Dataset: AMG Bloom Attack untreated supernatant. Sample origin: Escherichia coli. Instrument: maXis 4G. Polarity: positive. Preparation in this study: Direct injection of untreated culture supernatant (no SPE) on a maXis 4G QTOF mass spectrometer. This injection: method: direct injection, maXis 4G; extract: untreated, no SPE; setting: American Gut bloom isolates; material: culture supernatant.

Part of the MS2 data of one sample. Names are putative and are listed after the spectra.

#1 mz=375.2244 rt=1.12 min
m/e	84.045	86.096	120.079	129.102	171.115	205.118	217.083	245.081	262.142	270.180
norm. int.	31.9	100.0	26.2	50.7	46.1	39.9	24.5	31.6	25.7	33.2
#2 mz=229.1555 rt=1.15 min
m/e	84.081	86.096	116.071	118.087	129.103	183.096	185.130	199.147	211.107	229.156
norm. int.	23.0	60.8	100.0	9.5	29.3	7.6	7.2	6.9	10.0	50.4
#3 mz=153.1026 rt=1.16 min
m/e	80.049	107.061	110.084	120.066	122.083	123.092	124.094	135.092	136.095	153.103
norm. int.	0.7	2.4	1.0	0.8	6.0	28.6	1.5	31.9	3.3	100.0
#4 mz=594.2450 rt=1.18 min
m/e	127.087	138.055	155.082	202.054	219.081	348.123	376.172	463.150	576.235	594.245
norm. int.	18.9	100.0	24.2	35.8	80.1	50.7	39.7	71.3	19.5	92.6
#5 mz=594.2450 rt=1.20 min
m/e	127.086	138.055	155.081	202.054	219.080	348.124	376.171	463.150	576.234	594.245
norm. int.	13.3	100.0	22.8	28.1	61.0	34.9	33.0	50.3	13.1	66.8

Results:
1 (375.2244): C16H31N4O6+; most likely C16H30N4O6 as [M+H]+. No structure assigned.
Peaks:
84.045 C4H6NO+
86.096 C5H12N+
129.102 C6H13N2O+
205.118 C8H17N2O4+ (C8H14N2O2 lost)
217.083 C8H13N2O5+ (C8H18N2O lost)
270.180 C13H24N3O3+ (C3H7NO3 lost)
2 (229.1555): C11H21N2O3+; most likely C11H20N2O3 as [M+H]+. No structure assigned.
Peaks:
84.081 C5H10N+ (C6H11NO3 lost)
86.096 C5H12N+ (C6H9NO3 lost)
116.071 C5H10NO2+ (C6H11NO lost)
118.087 C5H12NO2+ (C6H9NO lost)
129.103 C6H13N2O+ (C5H8O2 lost)
229.156 C11H21N2O3+ (precursor)
3 (153.1026): C8H13N2O+; most likely C8H12N2O as [M+H]+. No structure assigned.
Ranked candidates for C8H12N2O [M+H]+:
2-(3,6-dimethylpyrazin-2-yl)ethanol, Cc1cnc(C)c(CCO)n1, p=30%
2-(5,6-dimethylpyrazin-2-yl)ethanol, Cc1ncc(CCO)nc1C, p=7%
Cc1cnc(CCO)c(C)n1 (in silico), p=6%
none of these, p=57%
Peaks:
107.061 C6H7N2+ (C2H6O lost)
122.083 C7H10N2+•
123.092 C7H11N2+ (CH2O lost)
135.092 C8H11N2+ (H2O lost)
153.103 C8H13N2O+ (precursor)
4 (594.2450): C23H40N5O11S+; most likely C23H39N5O11S as [M+H]+. No structure assigned.
Peaks:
127.087 C6H11N2O+
138.055 C7H8NO2+
155.082 C7H11N2O2+
202.054 C8H12NO3S+
376.172 C15H26N3O8+
463.150 C17H27N4O9S+ (C6H13NO2 lost)
576.235 C23H38N5O10S+ (H2O lost)
594.245 C23H40N5O11S+ (precursor)
5 (594.2450): C23H40N5O11S+; most likely C23H39N5O11S as [M+H]+. No structure assigned.
Peaks:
127.086 C6H11N2O+
138.055 C7H8NO2+
155.081 C7H11N2O2+
202.054 C8H12NO3S+
376.171 C15H26N3O8+
463.150 C17H27N4O9S+ (C6H13NO2 lost)
576.234 C23H38N5O10S+ (H2O lost)
594.245 C23H40N5O11S+ (precursor)
